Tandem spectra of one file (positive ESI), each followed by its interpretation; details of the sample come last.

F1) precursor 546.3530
86.098/1,
104.108/11 (C5H14NO+),
146.982/6 (C2H5NaO4P+),
341.306/11 (C21H41O3+),
443.255/3 (C21H41NaO6P+),
487.280/99 (C23H45NaO7P+),
544.610/1,
546.353/100 (C26H54NNaO7P+ (precursor))
Best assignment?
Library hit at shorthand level: LPC 18:0 | C26H54NO7P | [M+Na]+. Class: lysophosphatidylcholine. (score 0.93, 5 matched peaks). Retention time: 2.4 min.

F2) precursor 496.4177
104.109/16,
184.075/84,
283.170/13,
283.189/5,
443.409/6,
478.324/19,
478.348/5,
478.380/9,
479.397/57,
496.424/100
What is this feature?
Unassigned. Retention time: 2.5 min.

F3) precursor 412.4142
55.056/2,
59.063/6,
83.088/8,
88.113/2,
100.113/100 (C6H14N+),
325.281/6,
352.204/2
Annotation?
Likely formula C26H53NO2 ([M+H]+, ion C26H54NO2+). Likely class: Fatty Acyls. Retention time: 2.6 min.
Chance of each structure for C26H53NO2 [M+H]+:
CCCCCCCCCCCCCCCCCCCC(=O)NCCCCCCO (in silico) 0.12
other 0.88

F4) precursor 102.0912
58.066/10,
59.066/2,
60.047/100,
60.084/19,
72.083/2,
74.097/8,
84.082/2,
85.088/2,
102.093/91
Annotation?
No confident match or formula. Retention time: 2.6 min.

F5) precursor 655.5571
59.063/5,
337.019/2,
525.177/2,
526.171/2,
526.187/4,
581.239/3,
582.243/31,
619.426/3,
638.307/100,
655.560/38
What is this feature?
Unknown. Retention time: 2.7 min.

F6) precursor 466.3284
100.121/1,
155.007/1,
294.316/32 (C20H40N+),
312.325/15 (C20H42NO+),
312.346/1,
392.309/3,
448.320/18 (C23H47NO5P+),
466.332/100 (C23H49NO6P+ (precursor))
Annotation?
Likely formula C23H48NO6P ([M+H]+, ion C23H49NO6P+). Likely class: Glycerophospholipids. Retention time: 2.8 min.

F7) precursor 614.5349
175.148/6 (C13H19+),
245.227/17 (C18H29+),
263.238/32 (C18H31O+),
281.248/100 (C18H33O2+),
299.259/29 (C18H35O3+),
317.270/67 (C18H37O4+),
561.481/11,
579.496/33 (C36H67O5+),
597.507/25 (C36H69O6+),
614.537/22 (C36H72NO6+ (precursor))
What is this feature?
Likely formula C36H68O6 ([M+NH4]+, ion C36H72NO6+). Retention time: 2.8 min.

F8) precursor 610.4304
151.075/42,
175.076/4,
417.372/94 (C28H49O2+),
441.378/4,
482.378/16 (C32H50O3+•),
513.373/2,
513.401/2,
557.385/28 (C34H53O6+),
593.406/7 (C34H57O8+),
610.432/100 (C34H60NO8+ (precursor))
What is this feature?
Likely formula C34H56O8 ([M+NH4]+, ion C34H60NO8+). Retention time: 2.9 min.
Chance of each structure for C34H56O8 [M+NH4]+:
Cc1c(OC2OC(C(=O)O)C(O)C(O)C2O)cc2c(c1C)OC(C)(CCCC(C)CCCC(C)CCCC(C)C)CC2 (in silico) 0.19
other 0.81

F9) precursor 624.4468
141.018/2,
165.090/37,
341.125/1,
429.374/2,
431.388/100 (C29H51O2+),
607.418/14 (C35H59O8+),
624.446/62 (C35H62NO8+ (precursor))
What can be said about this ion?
Likely formula C35H58O8 ([M+NH4]+, ion C35H62NO8+). Likely class: Prenol lipids. Retention time: 3.1 min.
Chance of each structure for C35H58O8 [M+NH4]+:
Cc1c(C)c2c(c(C)c1OC1OC(C(=O)O)C(O)C(O)C1O)CCC(C)(CCCC(C)CCCC(C)CCCC(C)C)O2 (in silico) 0.23
other 0.77

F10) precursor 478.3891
88.077/30 (C4H10NO+),
88.113/100 (C5H14N+),
297.095/2,
355.076/2,
391.264/3,
450.200/1,
460.197/6,
460.386/14,
478.392/87 (C29H52NO4+ (precursor))
Identity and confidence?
Ion formula C29H52NO4+; adduct and structure open. Retention time: 3.4 min.

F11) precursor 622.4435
184.074/36 (C5H15NO4P+),
279.232/1,
343.212/2,
505.428/3,
527.212/3,
562.280/5,
622.443/100 (C32H65NO8P+ (precursor))
Identity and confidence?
Level 3: PC 24:0 | C32H64NO8P | [M+H]+. Retention time: 3.6 min.

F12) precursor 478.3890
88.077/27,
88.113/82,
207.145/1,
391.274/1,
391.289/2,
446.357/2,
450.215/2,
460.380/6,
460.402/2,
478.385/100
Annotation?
Not annotated. Retention time: 3.8 min.

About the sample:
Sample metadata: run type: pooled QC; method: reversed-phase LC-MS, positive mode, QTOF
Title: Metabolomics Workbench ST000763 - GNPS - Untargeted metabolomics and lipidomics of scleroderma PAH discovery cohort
